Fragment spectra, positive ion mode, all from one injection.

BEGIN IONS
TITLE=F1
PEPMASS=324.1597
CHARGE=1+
58.0657 25 C3H8N+
64.9778 4
84.0808 2 C5H10N+
90.9766 3
112.0755 11 C6H10NO+
113.0793 2
154.0615 3
170.0927 13
178.1900 2
205.1014 7 C16H13+ (C4H9NO3 lost)
215.0853 8 C17H11+ (C3H11NO3 lost)
217.1011 2 C17H13+ (C3H9NO3 lost)
228.7883 2
232.9275 4
233.0961 10 C17H13O+ (C3H9NO2 lost)
243.0813 3 C18H11O+ (C2H11NO2 lost)
261.0920 2 C18H13O2+ (C2H9NO lost)
282.9054 2
288.1389 3 C20H18NO+ (2 H2O lost)
306.1489 29 C20H20NO2+ (H2O lost)
307.1510 7
324.1591 100 C20H22NO3+ precursor
END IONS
C20H22NO3+; most likely C20H21NO3 as [M+H]+. No structure assigned. Estimated probability 0.89. Eluted at 2.7 min.

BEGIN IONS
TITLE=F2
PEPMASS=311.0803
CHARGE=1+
68.0498 4
92.0495 18 C6H6N+
108.0444 41 C6H6NO+
109.0478 3
110.0601 3 C6H8NO+
127.0501 2 C5H7N2O2+ (C7H8N2O2S lost)
154.0611 4 C6H8N3O2+ (C6H7NO2S lost)
155.0690 6
156.0114 78 C6H6NO2S+ (C6H9N3O2 lost)
156.0769 89 C6H10N3O2+ (C6H5NO2S lost)
157.0150 5
157.0810 6
173.0584 4
218.0231 13 C6H8N3O4S+ (C6H7N lost)
230.0798 3
245.1033 20 C12H13N4O2+ (H2O2S lost)
246.1068 3
311.0803 100 C12H15N4O4S+ precursor
END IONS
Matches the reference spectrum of Sulfadimethoxine. Formula C12H14N4O4S, ion [M+H]+, structure COc1cc(NS(=O)(=O)c2ccc(N)cc2)nc(OC)n1. Could also be Sulfadoxine (COc1ncnc(NS(=O)(=O)c2ccc(N)cc2)c1OC). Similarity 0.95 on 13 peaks. Eluted at 3.1 min.

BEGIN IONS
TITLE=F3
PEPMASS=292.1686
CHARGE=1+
58.0656 22 C3H8N+
84.0809 54 C5H10N+
85.0842 3
91.0542 17 C7H7+
92.0575 1
119.0491 1
178.0777 7
191.0855 6 C15H11+ (C5H11NO lost)
193.1016 1
203.0855 6 C16H11+ (C4H11NO lost)
204.0927 3
205.1001 1
217.1012 2
219.0832 3
219.1169 18 C17H15+ (C3H7NO lost)
220.1203 4
228.0931 2
229.1012 35 C18H13+ (C2H9NO lost)
230.1047 7
231.1169 2
232.0883 2
247.1116 14 C18H15O+ (C2H7N lost)
248.1151 3
274.1588 9 C20H20N+ (H2O lost)
275.1622 2
292.1692 100 C20H22NO+ precursor
END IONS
C20H22NO+; most likely C20H21NO as [M+H]+. No structure assigned. Class: Dibenzocycloheptenes. Estimated probability 0.91. Eluted at 3.1 min.
Possible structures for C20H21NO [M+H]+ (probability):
CN(C)CCC=C1c2ccccc2C2OC2c2ccccc21 (24%)
CN(C)CCC=C1c2ccccc2CC(=O)c2ccccc21 (in silico) (14%)
not listed (62%)

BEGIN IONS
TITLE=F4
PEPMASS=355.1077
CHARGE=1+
91.0574 2
106.0652 2
156.0116 3
161.0964 9 C11H13O+ (C3H6N4O4S lost)
168.0770 6 C7H10N3O2+ (C7H9NO3S lost)
174.1032 3
177.0909 3
186.0658 3
200.0825 6 C11H10N3O+ (C3H9NO4S lost)
229.0730 3
242.0930 3
243.0883 13 C12H11N4O2+ (C2H8O3S lost)
244.0954 22
249.1851 9
257.1032 17 C13H13N4O2+ (CH6O3S lost)
258.1081 3
259.1190 100 C13H15N4O2+ (CH4O3S lost)
260.1231 15
305.0697 93 C13H13N4O3S+ (CH6O2 lost)
305.1053 2
306.0725 18
323.0805 11 C13H15N4O4S+ (CH4O lost)
END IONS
C14H19N4O5S+; most likely C14H18N4O5S as [M+H]+. No structure assigned. Estimated probability 0.96. Eluted at 3.6 min.

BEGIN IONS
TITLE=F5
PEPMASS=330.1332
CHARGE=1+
284.0914 100 C16H14NO4+ (C2H6O lost)
285.0947 19
302.1019 51 C16H16NO5+ (C2H4 lost)
303.1051 10
330.1330 2 C18H20NO5+ precursor
END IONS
C18H20NO5+; most likely C18H19NO5 as [M+H]+. No structure assigned. Estimated probability 0.98. Eluted at 3.7 min.

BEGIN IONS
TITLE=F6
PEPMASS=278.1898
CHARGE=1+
58.0656 4 C3H8N+ dimethyliminium
84.0809 10 C5H10N+ (C15H14 lost)
91.0543 37 C7H7+ benzyl/tropylium
92.0576 2
105.0699 30 C8H9+ (C12H15N lost)
106.0733 2
117.0699 28 C9H9+ (C11H15N lost)
118.0732 3
129.0698 3 C10H9+ (C10H15N lost)
141.0697 1 C11H9+ (C9H15N lost)
155.0856 8 C12H11+ (C8H13N lost)
156.0888 1
178.0778 3
179.0856 3 C14H11+ (C6H13N lost)
191.0855 13 C15H11+ (C5H13N lost)
192.0894 3
193.1009 2 C15H13+ (C5H11N lost)
204.0935 2
205.1013 5 C16H13+ (C4H11N lost)
206.1040 1
207.1167 1 C16H15+ (C4H9N lost)
218.1092 6
219.1121 1
233.1325 40 C18H17+ (C2H7N lost)
234.1358 8
278.1899 100 C20H24N+ precursor
END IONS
Level 2: Amitriptyline | C20H23N | [M+H]+ | CN(C)CCC=C1c2ccccc2CCc2ccccc21. Belongs to Benzenoids / Dibenzocycloheptenes. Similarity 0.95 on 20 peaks. Eluted at 3.7 min.

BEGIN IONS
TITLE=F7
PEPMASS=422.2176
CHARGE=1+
57.0339 4 C3H5O+
103.0390 63 C4H7O3+
103.1188 4
128.1324 4
135.0804 86 C9H11O+
136.0836 6
173.0962 21 C12H13O+
209.1174 100 C12H17O3+
210.1203 9
219.1020 7 C13H15O3+
237.1123 55 C13H17O4+ (C9H15NO3 lost)
238.1151 4
380.1127 6
399.0509 4
END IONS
C22H32NO7+; most likely C22H28O7 as [M+NH4]+. No structure assigned. Estimated probability 0.98. Eluted at 3.9 min.
Possible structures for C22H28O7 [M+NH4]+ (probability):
CC(C)(c1ccc(OCC(O)CO)cc1)c1ccc(OCC(O)COC=O)cc1 (in silico) (19%)
CC(C)(c1ccc(OCC(O)CO)cc1)c1ccc(OCC(CO)OC=O)cc1 (in silico) (3%)
not listed (78%)

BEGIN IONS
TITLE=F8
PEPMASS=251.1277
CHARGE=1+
56.9654 3
59.0497 9 C3H7O+ (C11H12O3 lost)
69.0339 4
80.9481 11
81.0703 3
84.9595 3
97.9913 13
104.1296 2
116.0018 2
121.0286 5 C7H5O2+ (C7H14O2 lost)
149.0599 100 C9H9O2+ (C5H10O2 lost)
150.0634 9
152.0069 4
152.0471 5
158.1979 3
205.1225 94 C13H17O2+ (CH2O2 lost)
206.1261 12
210.9506 3
233.1172 93 C14H17O3+ (H2O lost)
234.1199 17
END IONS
C14H19O4+; most likely C14H18O4 as [M+H]+. No structure assigned. Class: Organooxygen compounds. Estimated probability 0.97. Eluted at 4.0 min.
Possible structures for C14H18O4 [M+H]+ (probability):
5-(4-ethoxyphenyl)-3-methyl-5-oxopentanoic acid, CCOc1ccc(C(=O)CC(C)CC(=O)O)cc1 (22%)
6-(4-ethoxyphenyl)-6-oxohexanoic acid, CCOc1ccc(C(=O)CCCCC(=O)O)cc1 (17%)
not listed (61%)

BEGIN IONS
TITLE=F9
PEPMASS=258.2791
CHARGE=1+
55.0548 9 C4H7+
57.0704 8 C4H9+
69.0702 20 C5H9+ (C11H27NO lost)
71.0859 6 C5H11+ (C11H25NO lost)
83.0855 16 C6H11+ (C10H25NO lost)
85.1012 2
97.1013 15 C7H13+ (C9H23NO lost)
103.0361 2
111.1167 2
204.9338 2
240.1934 2
240.2687 100 C16H34N+ (H2O lost)
240.2930 4
241.2720 28
258.2791 59 C16H36NO+ precursor
END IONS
C16H36NO+; most likely C16H35NO as [M+H]+. No structure assigned. Estimated probability 0.98. Eluted at 4.1 min.
Possible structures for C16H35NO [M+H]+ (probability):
1-aminohexadecan-2-ol, CCCCCCCCCCCCCCC(O)CN (22%)
CCCCCCCCCCCCC(O)CCCN (in silico) (3%)
not listed (75%)

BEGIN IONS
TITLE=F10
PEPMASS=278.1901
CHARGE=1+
57.0704 3 C4H9+
58.0657 4 C3H8N+
80.9482 3
84.0810 9 C5H10N+ (C15H14 lost)
91.0543 34 C7H7+ (C13H17N lost)
92.0577 2
105.0700 28 C8H9+ (C12H15N lost)
106.0733 3
117.0700 25 C9H9+ (C11H15N lost)
118.0732 2
129.0699 3 C10H9+ (C10H15N lost)
141.0698 1
149.0235 11
155.0856 8 C12H11+ (C8H13N lost)
156.0116 1
156.0890 1
178.0777 2
179.0856 3 C14H11+ (C6H13N lost)
191.0857 12 C15H11+ (C5H13N lost)
192.0889 2
193.1015 1
204.0432 2
204.0930 1
205.1015 6 C16H13+ (C4H11N lost)
218.1096 5
233.1326 37 C18H17+ (C2H7N lost)
234.1361 8
278.1900 100 C20H24N+ precursor
END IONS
Composition C20H24N+; not identified further. Class: Dibenzocycloheptenes. Estimated probability 1.00. Eluted at 4.1 min.

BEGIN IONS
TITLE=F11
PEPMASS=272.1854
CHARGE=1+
57.0703 3
109.1013 7 C8H13+ (C6H13NO4 lost)
137.0962 3
139.0753 6 C8H11O2+ (C6H15NO2 lost)
149.1328 5 C11H17+ (C3H9NO4 lost)
151.1484 5 C11H19+ (C3H7NO4 lost)
167.1431 3
191.1428 2
193.1589 3
195.1380 100 C12H19O2+ (C2H7NO2 lost)
196.1415 15
255.1590 59 C14H23O4+ (NH3 lost)
256.1624 11
END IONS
Composition C14H26NO4+; not identified further. Estimated probability 1.00. Eluted at 4.2 min.

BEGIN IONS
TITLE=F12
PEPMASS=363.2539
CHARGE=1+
57.0704 100 C4H9+
90.9768 26
99.1167 4
112.0704 4
149.0235 84 C8H5O3+
150.0277 4
158.9640 9
164.9197 4
184.8601 4
238.9023 4
308.1589 4
308.8214 5
322.1053 68
323.1071 7
END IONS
C22H35O4+; most likely C22H34O4 as [M+H]+. No structure assigned. Class: Benzene and substituted derivatives. Estimated probability 0.98. Eluted at 4.2 min.
Possible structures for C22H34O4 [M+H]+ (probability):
Diisoheptyl phthalate, CC(C)CCCCOC(=O)c1ccccc1C(=O)OCCCCC(C)C (33%)
Diheptyl phthalate, CCCCCCCOC(=O)c1ccccc1C(=O)OCCCCCCC (11%)
bis(4,4-dimethylpentyl) benzene-1,2-dicarboxylate, CC(C)(C)CCCOC(=O)c1ccccc1C(=O)OCCCC(C)(C)C (4%)
not listed (52%)

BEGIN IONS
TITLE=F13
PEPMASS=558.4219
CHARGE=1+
57.0340 7 C3H5O+
59.0497 100 C3H7O+
117.0910 41 C6H13O2+
118.0941 2
175.1333 14 C9H19O3+
233.1750 2
END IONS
Best structure, with high confidence: PPG (9), CC(O)COC(C)COC(C)COC(C)COC(C)COC(C)COC(C)COC(C)COC(C)CO (C27H56O10, [M+NH4]+). Class: Organooxygen compounds. Estimated probability 0.97. Eluted at 4.3 min.
Possible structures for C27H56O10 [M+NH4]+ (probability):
PPG (9), CC(O)COC(C)COC(C)COC(C)COC(C)COC(C)COC(C)COC(C)COC(C)CO (97%)
not listed (3%)

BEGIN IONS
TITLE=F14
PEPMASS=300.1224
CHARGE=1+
268.0966 100 C16H14NO3+ (CH4O lost)
269.0999 20
286.1070 18 C16H16NO4+ (CH2 lost)
287.1103 4
END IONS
C17H18NO4+; most likely C17H17NO4 as [M+H]+. No structure assigned. Class: Coumarins and derivatives. Estimated probability 0.99. Eluted at 4.3 min.
Possible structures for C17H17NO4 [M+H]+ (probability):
COC(=O)c1cc2cc3c4c(c2oc1=O)CCCN4CCC3 (in silico) (20%)
not listed (80%)

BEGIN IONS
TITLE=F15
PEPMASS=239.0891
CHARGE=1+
54.0450 3
57.0704 8 C4H9+ (C6H7NaO5 lost)
59.0497 16 C3H7O+ (C7H9NaO4 lost)
69.0704 5 C5H9+ (C5H7NaO5 lost)
81.0703 5 C6H9+ (C4H7NaO5 lost)
84.9601 6
89.0598 19 C4H9O2+ (C6H7NaO3 lost)
90.9765 5
93.0699 4 C7H9+ (C3H7NaO5 lost)
105.0334 26 C7H5O+ (C3H11NaO4 lost)
163.0755 25 C10H11O2+ (H5NaO3 lost)
164.0784 4
174.9918 5
195.1223 4
197.1534 4
212.0727 4
221.1530 5
239.0893 100 C10H16NaO5+ precursor
END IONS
Composition C10H16NaO5+; not identified further. Another ion of the same compound would help confirm this. Estimated probability 0.95. Eluted at 4.4 min.

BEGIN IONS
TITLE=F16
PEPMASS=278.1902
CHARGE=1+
57.0705 9 C4H9+
58.0655 3 C3H8N+
67.0546 4 C5H7+
80.9480 10
81.0700 6 C6H9+ (C14H15N lost)
84.0810 8 C5H10N+ (C15H14 lost)
91.0543 31 C7H7+ (C13H17N lost)
95.0857 5 C7H11+ (C13H13N lost)
105.0700 28 C8H9+ (C12H15N lost)
108.0442 3
109.1012 3 C8H13+ (C12H11N lost)
113.0959 4
117.0700 24 C9H9+ (C11H15N lost)
118.0734 3
124.0871 4
149.0236 32
155.0852 6 C12H11+ (C8H13N lost)
156.0116 4
179.0849 3 C14H11+ (C6H13N lost)
191.0857 11 C15H11+ (C5H13N lost)
204.0441 9
205.1012 4 C16H13+ (C4H11N lost)
213.9229 3
218.1086 5
233.1327 37 C18H17+ (C2H7N lost)
234.1361 7
235.1687 3
278.1901 100 C20H24N+ precursor
END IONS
Composition C20H24N+; not identified further. Class: Dibenzocycloheptenes. Estimated probability 1.00. Eluted at 4.4 min.

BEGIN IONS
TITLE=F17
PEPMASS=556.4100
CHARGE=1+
57.0340 7 C3H5O+
59.0497 100 C3H7O+
90.9767 7
92.9989 6
115.0753 51 C6H11O2+
117.0910 45 C6H13O2+
175.1331 12 C9H19O3+
536.3144 7
END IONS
C27H58NO10+; most likely C27H54O10 as [M+NH4]+. No structure assigned. Class: Organooxygen compounds. Estimated probability 0.95. Eluted at 4.4 min.
Possible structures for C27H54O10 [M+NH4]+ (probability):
CC(O)COC(C)COC(C)COC(C)COC(C)COC(C)COC(C)COC(C)COCC1CO1 (in silico) (11%)
CC(CO)OCC(C)OCC(C)OCC(C)OCC(C)OCC(C)OCC(C)OCC(C)OCC1CO1 (in silico) (3%)
not listed (86%)

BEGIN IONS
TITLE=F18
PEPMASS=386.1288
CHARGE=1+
92.0494 2 C6H6N+
106.0651 4 C7H8N+
108.0445 7 C6H6NO+
125.0584 2
156.0115 11 C6H6NO2S+
157.0483 2
202.0975 3 C11H12N3O+ (C7H8N2O2S lost)
214.0848 1
215.0933 3 C11H11N4O+ (C7H9NO2S lost)
229.1086 49 C12H13N4O+ (C6H7NO2S lost)
230.1158 27
231.1241 29 C12H15N4O+ (C6H5NO2S lost)
232.1278 4
232.9287 1
245.1028 3
293.0701 5 C12H13N4O3S+ (C6H7N lost)
305.1257 1
311.0796 3
320.1504 5
386.1286 100 C18H20N5O3S+ precursor
END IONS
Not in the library, but it fragments like Sulfapyrazole (Cc1cc(NS(=O)(=O)c2ccc(N)cc2)n(-c2ccccc2)n1) offset by +57.0215 = +C2H3NO. So [M+H]+ of C18H19N5O3S. Treat the relationship as a lead only. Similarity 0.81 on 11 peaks. Eluted at 4.5 min.

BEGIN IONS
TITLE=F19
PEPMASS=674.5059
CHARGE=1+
57.0341 7 C3H5O+
59.0497 100 C3H7O+
60.0531 3
115.0755 4
117.0910 44 C6H13O2+
175.1331 16 C9H19O3+
233.1746 4
END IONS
Best structure, with high confidence: PPG (11), CC(O)COC(C)COC(C)COC(C)COC(C)COC(C)COC(C)COC(C)COC(C)COC(C)COC(C)CO (C33H68O12, [M+NH4]+). Class: Organooxygen compounds. Estimated probability 0.94. Eluted at 4.8 min.
Possible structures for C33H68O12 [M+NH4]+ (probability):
PPG (11), CC(O)COC(C)COC(C)COC(C)COC(C)COC(C)COC(C)COC(C)COC(C)COC(C)COC(C)CO (94%)
not listed (6%)

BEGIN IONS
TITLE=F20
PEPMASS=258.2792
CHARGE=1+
55.0546 7 C4H7+
57.0705 7 C4H9+
69.0702 27 C5H9+ (C11H27NO lost)
71.0859 7 C5H11+ (C11H25NO lost)
80.9483 4
83.0857 38 C6H11+ (C10H25NO lost)
97.1012 33 C7H13+ (C9H23NO lost)
105.8631 5
109.1012 6 C8H13+ (C8H23NO lost)
111.1171 7 C8H15+ (C8H21NO lost)
223.0126 4
240.0978 5
240.2688 100 C16H34N+ (H2O lost)
241.2719 10
258.2789 45 C16H36NO+ precursor
END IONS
C16H36NO+; most likely C16H35NO as [M+H]+. No structure assigned. Estimated probability 0.98. Eluted at 4.8 min.
Possible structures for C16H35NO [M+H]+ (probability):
1-aminohexadecan-2-ol, CCCCCCCCCCCCCCC(O)CN (22%)
CCCCCCCCCCCCC(O)CCCN (in silico) (3%)
not listed (75%)

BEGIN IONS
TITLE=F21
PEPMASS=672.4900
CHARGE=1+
57.0341 6 C3H5O+
59.0496 100 C3H7O+
63.0095 2
66.0733 2
87.0439 3
97.0648 12 C6H9O+
115.0754 34 C6H11O2+
117.0910 40 C6H13O2+
119.9856 3
130.8250 3
175.1333 17 C9H19O3+
233.1767 3
400.6975 3
532.3911 3
END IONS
C33H70NO12+; most likely C33H66O12 as [M+NH4]+. No structure assigned. Estimated probability 0.96. Eluted at 4.9 min.
Possible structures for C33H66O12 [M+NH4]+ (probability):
CC(O)COC(C)COC(C)COC(C)COC(C)COC(C)COC(C)COC(C)COC(C)COC(C)COCC1CO1 (in silico) (8%)
CC(CO)OCC(C)OCC(C)OCC(C)OCC(C)OCC(C)OCC(C)OCC(C)OCC(C)OCC(C)OCC1CO1 (in silico) (3%)
not listed (89%)

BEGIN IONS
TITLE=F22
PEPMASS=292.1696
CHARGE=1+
54.9753 4
62.9821 4
72.0449 24 C3H6NO+
80.9481 5
84.0809 3
90.9766 8
91.0544 62 C7H7+
101.8605 4
105.0700 51 C8H9+ (C12H13NO lost)
117.0700 30 C9H9+ (C11H13NO lost)
121.0286 6
155.0860 20 C12H11+ (C8H11NO lost)
156.9482 5
178.0772 4
191.0862 18 C15H11+ (C5H11NO lost)
205.1013 8 C16H13+ (C4H9NO lost)
218.1095 6
233.1328 100 C18H17+ (C2H5NO lost)
234.1356 23
292.1683 41 C20H22NO+ precursor
END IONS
C20H22NO+; most likely C20H21NO as [M+H]+. No structure assigned. Estimated probability 0.98. Eluted at 4.9 min.
Possible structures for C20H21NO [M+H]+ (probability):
CN(C=O)CCC=C1c2ccccc2CCc2ccccc21 (30%)
CC(=O)NCCC=C1c2ccccc2CCc2ccccc21 (in silico) (7%)
not listed (63%)

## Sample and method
Mass spectrometer: Q Exactive
Study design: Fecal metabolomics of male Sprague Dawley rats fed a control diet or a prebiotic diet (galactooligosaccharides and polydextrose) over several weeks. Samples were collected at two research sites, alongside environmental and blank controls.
Sample: run type: standard; material: sulfa drug standard mix (sulfamethazine, sulfamethizole, sulfachloropyridazine, amitriptyline, coumarin 314)
Title: ONR RatStudy
